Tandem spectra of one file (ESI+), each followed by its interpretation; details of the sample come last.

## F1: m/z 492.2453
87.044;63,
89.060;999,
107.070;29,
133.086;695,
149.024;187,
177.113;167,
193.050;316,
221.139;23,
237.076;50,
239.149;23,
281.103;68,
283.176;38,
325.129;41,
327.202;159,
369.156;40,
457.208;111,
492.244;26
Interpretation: Likely formula C22H34O11 ([M+NH4]+, ion C22H38NO11+). Likely class: Benzene and substituted derivatives. Confidence 0.98. Eluted at 5.6 min.
Annotated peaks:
87.044 = C4H7O2+
89.060 = C4H9O2+
149.024 = C8H5O3+
193.050 = C10H9O4+
237.076 = C12H13O5+
327.202 = C14H31O8+ (C8H7NO3 lost)
457.208 = C22H33O10+ (H2O + NH3 lost)
492.244 = precursor
Possible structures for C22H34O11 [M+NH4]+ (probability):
O=C(O)c1ccccc1C(=O)OCCOCCOCCOCCOCCOCCOCCO (in silico): 13%
something else: 87%

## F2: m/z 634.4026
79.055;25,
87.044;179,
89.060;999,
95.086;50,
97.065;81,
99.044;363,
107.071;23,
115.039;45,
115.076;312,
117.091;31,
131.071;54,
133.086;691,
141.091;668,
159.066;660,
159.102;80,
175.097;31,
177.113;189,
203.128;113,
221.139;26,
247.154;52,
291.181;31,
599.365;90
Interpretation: Likely formula C28H56O14 ([M+NH4]+, ion C28H60NO14+). Confidence 0.96. Eluted at 5.7 min.
Annotated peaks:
87.044 = C4H7O2+
89.060 = C4H9O2+
95.086 = C7H11+
97.065 = C6H9O+
99.044 = C5H7O2+
115.039 = C5H7O3+
115.076 = C6H11O2+
131.071 = C6H11O3+
141.091 = C8H13O2+
159.066 = C7H11O4+
159.102 = C8H15O3+
203.128 = C10H19O4+
247.154 = C12H23O5+
599.365 = C28H55O13+ (H2O + NH3 lost)

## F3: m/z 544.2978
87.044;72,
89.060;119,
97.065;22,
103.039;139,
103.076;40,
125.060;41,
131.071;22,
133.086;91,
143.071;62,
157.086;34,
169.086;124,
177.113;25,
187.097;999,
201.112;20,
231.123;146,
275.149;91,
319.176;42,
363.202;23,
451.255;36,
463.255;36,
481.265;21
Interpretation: Likely formula C23H42O13 ([M+NH4]+, ion C23H46NO13+). Likely class: Carboxylic acids and derivatives. Confidence 0.97. Eluted at 5.7 min.
Annotated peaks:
87.044 = C4H7O2+
89.060 = C4H9O2+
103.039 = C4H7O3+
103.076 = C5H11O2+
125.060 = C7H9O2+
143.071 = C7H11O3+
169.086 = C9H13O3+
187.097 = C9H15O4+
231.123 = C11H19O5+
275.149 = C13H23O6+
319.176 = C15H27O7+

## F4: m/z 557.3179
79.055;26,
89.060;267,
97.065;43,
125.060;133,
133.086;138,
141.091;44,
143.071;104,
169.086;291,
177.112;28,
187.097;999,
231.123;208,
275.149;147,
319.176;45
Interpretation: Composition C25H49O13+; not identified further. Another ion of the same compound would help confirm this. Confidence 0.94. Eluted at 5.7 min.
Annotated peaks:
89.060 = C4H9O2+
97.065 = C6H9O+
125.060 = C7H9O2+
141.091 = C8H13O2+
143.071 = C7H11O3+
169.086 = C9H13O3+
187.097 = C9H15O4+
231.123 = C11H19O5+
275.149 = C13H23O6+
319.176 = C15H27O7+

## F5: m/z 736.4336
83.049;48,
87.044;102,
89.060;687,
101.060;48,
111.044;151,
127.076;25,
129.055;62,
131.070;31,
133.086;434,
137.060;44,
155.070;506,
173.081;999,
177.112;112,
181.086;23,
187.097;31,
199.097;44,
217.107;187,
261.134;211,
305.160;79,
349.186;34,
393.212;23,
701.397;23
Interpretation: Likely formula C32H62O17 ([M+NH4]+, ion C32H66NO17+). Confidence 0.98. Eluted at 5.7 min.
Annotated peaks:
83.049 = C5H7O+
87.044 = C4H7O2+
89.060 = C4H9O2+
101.060 = C5H9O2+
111.044 = C6H7O2+
129.055 = C6H9O3+
137.060 = C8H9O2+
155.070 = C8H11O3+
173.081 = C8H13O4+
199.097 = C10H15O4+
217.107 = C10H17O5+
261.134 = C12H21O6+
305.160 = C14H25O7+

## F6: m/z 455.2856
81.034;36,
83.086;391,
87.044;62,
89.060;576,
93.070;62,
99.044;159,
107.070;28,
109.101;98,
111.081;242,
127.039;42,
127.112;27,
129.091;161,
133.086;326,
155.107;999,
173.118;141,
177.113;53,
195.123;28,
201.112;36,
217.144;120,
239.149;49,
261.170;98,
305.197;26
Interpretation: Likely formula C21H42O10 ([M+H]+, ion C21H43O10+). Confidence 0.72. Eluted at 5.7 min.
Annotated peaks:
83.086 = C6H11+
87.044 = C4H7O2+
89.060 = C4H9O2+
93.070 = C7H9+
99.044 = C5H7O2+
109.101 = C8H13+
111.081 = C7H11O+
127.039 = C6H7O3+
129.091 = C7H13O2+
155.107 = C9H15O2+
173.118 = C9H17O3+
217.144 = C11H21O4+
239.149 = C10H23O6+
261.170 = C13H25O5+ (C8H18O5 lost)

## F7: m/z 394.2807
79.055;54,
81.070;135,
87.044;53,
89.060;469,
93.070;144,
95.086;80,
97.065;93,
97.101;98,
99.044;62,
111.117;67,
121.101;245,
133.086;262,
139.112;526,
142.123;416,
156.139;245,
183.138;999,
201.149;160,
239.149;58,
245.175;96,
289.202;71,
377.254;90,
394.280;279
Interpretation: Best ion formula, uncertain: C19H40NO7+. Confidence 0.88. Eluted at 5.7 min.
Annotated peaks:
79.055 = C6H7+
81.070 = C6H9+
87.044 = C4H7O2+
89.060 = C4H9O2+
93.070 = C7H9+
95.086 = C7H11+
97.065 = C6H9O+
97.101 = C7H13+
99.044 = C5H7O2+
111.117 = C8H15+
121.101 = C9H13+
139.112 = C9H15O+
156.139 = C9H18NO+
183.138 = C11H19O2+
201.149 = C11H21O3+ (C8H19NO4 lost)
239.149 = C10H23O6+ (C9H17NO lost)
245.175 = C13H25O4+ (C6H15NO3 lost)
289.202 = C15H29O5+ (C4H11NO2 lost)
377.254 = C19H37O7+ (NH3 lost)
394.280 = precursor

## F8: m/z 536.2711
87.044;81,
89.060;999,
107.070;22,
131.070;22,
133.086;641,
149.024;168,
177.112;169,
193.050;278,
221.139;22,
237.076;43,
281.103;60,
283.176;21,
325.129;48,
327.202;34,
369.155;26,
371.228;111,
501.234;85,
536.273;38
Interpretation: Likely formula C24H38O12 ([M+NH4]+, ion C24H42NO12+). Likely class: Benzene and substituted derivatives. Confidence 1.00. Eluted at 5.7 min.
Annotated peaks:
87.044 = C4H7O2+
89.060 = C4H9O2+
149.024 = C8H5O3+
193.050 = C10H9O4+
237.076 = C12H13O5+
281.103 = C14H17O6+
371.228 = C16H35O9+ (C8H7NO3 lost)
501.234 = C24H37O11+ (H2O + NH3 lost)
536.273 = precursor
Possible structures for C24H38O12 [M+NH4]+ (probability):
O=C(O)c1ccccc1C(=O)OCCOCCOCCOCCOCCOCCOCCOCCO (in silico): 16%
O=C(OCCOCCOCCOCCO)c1ccccc1C(=O)OCCOCCOCCOCCO: 3%
something else: 81%

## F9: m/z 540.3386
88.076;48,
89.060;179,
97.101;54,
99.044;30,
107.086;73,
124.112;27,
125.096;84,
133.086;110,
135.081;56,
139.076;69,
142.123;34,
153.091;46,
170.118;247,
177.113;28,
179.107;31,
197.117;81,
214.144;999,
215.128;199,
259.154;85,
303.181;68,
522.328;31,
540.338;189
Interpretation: Composition C25H50NO11+; not identified further. Confidence 0.99. Eluted at 5.8 min.
Annotated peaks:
88.076 = C4H10NO+
89.060 = C4H9O2+
97.101 = C7H13+
107.086 = C8H11+
125.096 = C8H13O+
135.081 = C9H11O+
139.076 = C8H11O2+
153.091 = C9H13O2+
170.118 = C9H16NO2+
197.117 = C11H17O3+
214.144 = C11H20NO3+
215.128 = C11H19O4+
259.154 = C13H23O5+
303.181 = C15H27O6+
540.338 = precursor

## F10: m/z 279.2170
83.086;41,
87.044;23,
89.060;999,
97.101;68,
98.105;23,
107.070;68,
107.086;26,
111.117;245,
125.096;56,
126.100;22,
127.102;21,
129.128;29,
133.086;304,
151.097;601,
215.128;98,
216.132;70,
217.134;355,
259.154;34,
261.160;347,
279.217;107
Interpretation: Likely formula C14H30O5 ([M+H]+, ion C14H31O5+). Likely class: Organooxygen compounds. Confidence 0.99. Eluted at 5.8 min.
Annotated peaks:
83.086 = C6H11+ (C8H20O5 lost)
89.060 = C4H9O2+ (C10H22O3 lost)
97.101 = C7H13+ (C7H18O5 lost)
107.070 = C4H11O3+ (C10H20O2 lost)
111.117 = C8H15+ (C6H16O5 lost)
125.096 = C8H13O+ (C6H18O4 lost)
151.097 = C6H15O4+ (C8H16O lost)
279.217 = precursor
Possible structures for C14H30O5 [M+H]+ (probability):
8-[2-[2-(2-hydroxyethoxy)ethoxy]ethoxy]octan-1-ol, OCCCCCCCCOCCOCCOCCO: 7%
1-[2-[2-(2-hydroxyethoxy)ethoxy]ethoxy]octan-2-ol, CCCCCCC(O)COCCOCCOCCO: 3%
something else: 90%

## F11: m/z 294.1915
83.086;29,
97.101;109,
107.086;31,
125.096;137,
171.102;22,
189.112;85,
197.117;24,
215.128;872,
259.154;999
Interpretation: Likely formula C13H24O6 ([M+NH4]+, ion C13H28NO6+). Confidence 1.00. Eluted at 5.8 min.
Annotated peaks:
97.101 = C7H13+ (C6H15NO6 lost)
125.096 = C8H13O+ (C5H15NO5 lost)
189.112 = C9H17O4+ (C4H11NO2 lost)
215.128 = C11H19O4+ (C2H9NO2 lost)
259.154 = C13H23O5+ (H2O + NH3 lost)
Possible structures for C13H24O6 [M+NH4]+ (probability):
bis(2-hydroxyethyl) nonanedioate, O=C(CCCCCCCC(=O)OCCO)OCCO: 43%
9-[2-(2-hydroxyethoxy)ethoxy]-9-oxononanoic acid, O=C(O)CCCCCCCC(=O)OCCOCCO: 18%
bis(2-hydroxyethyl) 2,2-di(propan-2-yl)propanedioate, CC(C)C(C(=O)OCCO)(C(=O)OCCO)C(C)C: 7%
something else: 32%

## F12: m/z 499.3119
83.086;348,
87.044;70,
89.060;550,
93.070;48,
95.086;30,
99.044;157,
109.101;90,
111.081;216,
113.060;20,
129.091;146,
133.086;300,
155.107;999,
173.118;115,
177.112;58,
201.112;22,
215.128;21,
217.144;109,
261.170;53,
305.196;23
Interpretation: Best ion formula, uncertain: C23H47O11+. Confidence 0.58. Eluted at 5.8 min.
Annotated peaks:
83.086 = C6H11+
87.044 = C4H7O2+
89.060 = C4H9O2+
93.070 = C7H9+
99.044 = C5H7O2+
109.101 = C8H13+
111.081 = C7H11O+
129.091 = C7H13O2+
155.107 = C9H15O2+
173.118 = C9H17O3+
217.144 = C11H21O4+
261.170 = C13H25O5+

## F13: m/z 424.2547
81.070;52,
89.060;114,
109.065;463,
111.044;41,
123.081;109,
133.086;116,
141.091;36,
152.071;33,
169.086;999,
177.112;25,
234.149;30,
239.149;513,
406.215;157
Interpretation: Composition C19H38NO9+; not identified further. Another ion of the same compound would help confirm this. Confidence 0.92. Eluted at 5.8 min.
Annotated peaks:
81.070 = C6H9+
89.060 = C4H9O2+
109.065 = C7H9O+
111.044 = C6H7O2+
123.081 = C8H11O+
169.086 = C9H13O3+
239.149 = C10H23O6+ (C9H15NO3 lost)

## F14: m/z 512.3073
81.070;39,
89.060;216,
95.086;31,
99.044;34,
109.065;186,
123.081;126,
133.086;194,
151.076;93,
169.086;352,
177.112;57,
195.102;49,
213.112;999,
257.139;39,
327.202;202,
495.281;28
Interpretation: Likely formula C23H42O11 ([M+NH4]+, ion C23H46NO11+). Confidence 0.95. Eluted at 5.9 min.
Annotated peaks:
89.060 = C4H9O2+
109.065 = C7H9O+
123.081 = C8H11O+
151.076 = C9H11O2+
169.086 = C9H13O3+
195.102 = C11H15O3+
213.112 = C11H17O4+
327.202 = C14H31O8+ (C9H15NO3 lost)

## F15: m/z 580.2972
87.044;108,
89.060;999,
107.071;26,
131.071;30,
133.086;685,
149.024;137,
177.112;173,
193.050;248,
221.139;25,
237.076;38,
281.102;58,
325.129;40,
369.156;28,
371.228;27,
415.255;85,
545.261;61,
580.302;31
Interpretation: Likely formula C26H42O13 ([M+NH4]+, ion C26H46NO13+). Likely class: Benzene and substituted derivatives. Confidence 0.98. Eluted at 5.9 min.
Annotated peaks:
87.044 = C4H7O2+
89.060 = C4H9O2+
149.024 = C8H5O3+
193.050 = C10H9O4+
281.102 = C14H17O6+
415.255 = C18H39O10+ (C8H7NO3 lost)
545.261 = C26H41O12+ (H2O + NH3 lost)
580.302 = precursor
Possible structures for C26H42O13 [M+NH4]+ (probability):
O=C(O)c1ccccc1C(=O)OCCOCCOCCOCCOCCOCCOCCOCCOCCO (in silico): 16%
something else: 84%

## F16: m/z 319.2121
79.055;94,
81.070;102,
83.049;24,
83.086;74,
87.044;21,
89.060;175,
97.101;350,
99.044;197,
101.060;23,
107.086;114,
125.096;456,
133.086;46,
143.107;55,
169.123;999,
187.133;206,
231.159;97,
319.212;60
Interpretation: Composition C16H31O6+; not identified further. Confidence 0.97. Eluted at 5.9 min.
Annotated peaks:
79.055 = C6H7+
81.070 = C6H9+
83.086 = C6H11+
89.060 = C4H9O2+
97.101 = C7H13+
99.044 = C5H7O2+
107.086 = C8H11+
125.096 = C8H13O+ (C8H18O5 lost)
143.107 = C8H15O2+ (C8H16O4 lost)
169.123 = C10H17O2+ (C6H14O4 lost)
187.133 = C10H19O3+ (C6H12O3 lost)
231.159 = C12H23O4+ (C4H8O2 lost)
319.212 = precursor

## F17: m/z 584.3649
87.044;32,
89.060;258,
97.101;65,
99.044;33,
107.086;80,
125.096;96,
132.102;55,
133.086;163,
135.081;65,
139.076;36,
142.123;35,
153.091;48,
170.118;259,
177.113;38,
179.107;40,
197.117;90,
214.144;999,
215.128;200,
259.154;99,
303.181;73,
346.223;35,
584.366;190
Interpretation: Likely formula C27H53NO12 ([M+H]+, ion C27H54NO12+). Confidence 0.97. Eluted at 5.9 min.
Annotated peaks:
89.060 = C4H9O2+
97.101 = C7H13+
107.086 = C8H11+
125.096 = C8H13O+
132.102 = C6H14NO2+
135.081 = C9H11O+
153.091 = C9H13O2+
170.118 = C9H16NO2+
197.117 = C11H17O3+
214.144 = C11H20NO3+
215.128 = C11H19O4+
259.154 = C13H23O5+
303.181 = C15H27O6+
584.366 = precursor

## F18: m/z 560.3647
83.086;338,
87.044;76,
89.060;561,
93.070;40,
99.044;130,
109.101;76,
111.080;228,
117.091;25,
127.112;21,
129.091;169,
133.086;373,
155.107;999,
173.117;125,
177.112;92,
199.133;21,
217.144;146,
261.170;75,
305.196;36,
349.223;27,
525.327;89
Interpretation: Likely formula C25H50O12 ([M+NH4]+, ion C25H54NO12+). Confidence 0.97. Eluted at 5.9 min.
Annotated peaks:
83.086 = C6H11+
87.044 = C4H7O2+
89.060 = C4H9O2+
99.044 = C5H7O2+
109.101 = C8H13+
111.080 = C7H11O+
129.091 = C7H13O2+
155.107 = C9H15O2+
173.117 = C9H17O3+
217.144 = C11H21O4+
261.170 = C13H25O5+
525.327 = C25H49O11+ (H2O + NH3 lost)

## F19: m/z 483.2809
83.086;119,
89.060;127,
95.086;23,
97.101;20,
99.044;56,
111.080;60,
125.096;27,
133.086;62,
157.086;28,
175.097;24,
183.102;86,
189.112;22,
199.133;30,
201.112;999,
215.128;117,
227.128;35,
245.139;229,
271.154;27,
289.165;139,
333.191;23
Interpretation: Likely formula C22H42O11 ([M+H]+, ion C22H43O11+). Confidence 0.94. Eluted at 6.0 min.
Annotated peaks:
83.086 = C6H11+
89.060 = C4H9O2+
99.044 = C5H7O2+
111.080 = C7H11O+
183.102 = C10H15O3+
201.112 = C10H17O4+
215.128 = C11H19O4+
245.139 = C12H21O5+
289.165 = C14H25O6+ (C8H18O5 lost)

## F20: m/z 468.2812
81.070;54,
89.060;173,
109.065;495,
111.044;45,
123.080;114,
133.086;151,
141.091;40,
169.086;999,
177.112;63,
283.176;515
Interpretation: Composition C21H42NO10+; not identified further. Another ion of the same compound would help confirm this. Confidence 0.95. Eluted at 6.0 min.
Annotated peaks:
81.070 = C6H9+
89.060 = C4H9O2+
109.065 = C7H9O+
111.044 = C6H7O2+
123.080 = C8H11O+
141.091 = C8H13O2+
169.086 = C9H13O3+
283.176 = C12H27O7+ (C9H15NO3 lost)

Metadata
Source given for the study: environmental samples
Acquired on: Q Exactive
Study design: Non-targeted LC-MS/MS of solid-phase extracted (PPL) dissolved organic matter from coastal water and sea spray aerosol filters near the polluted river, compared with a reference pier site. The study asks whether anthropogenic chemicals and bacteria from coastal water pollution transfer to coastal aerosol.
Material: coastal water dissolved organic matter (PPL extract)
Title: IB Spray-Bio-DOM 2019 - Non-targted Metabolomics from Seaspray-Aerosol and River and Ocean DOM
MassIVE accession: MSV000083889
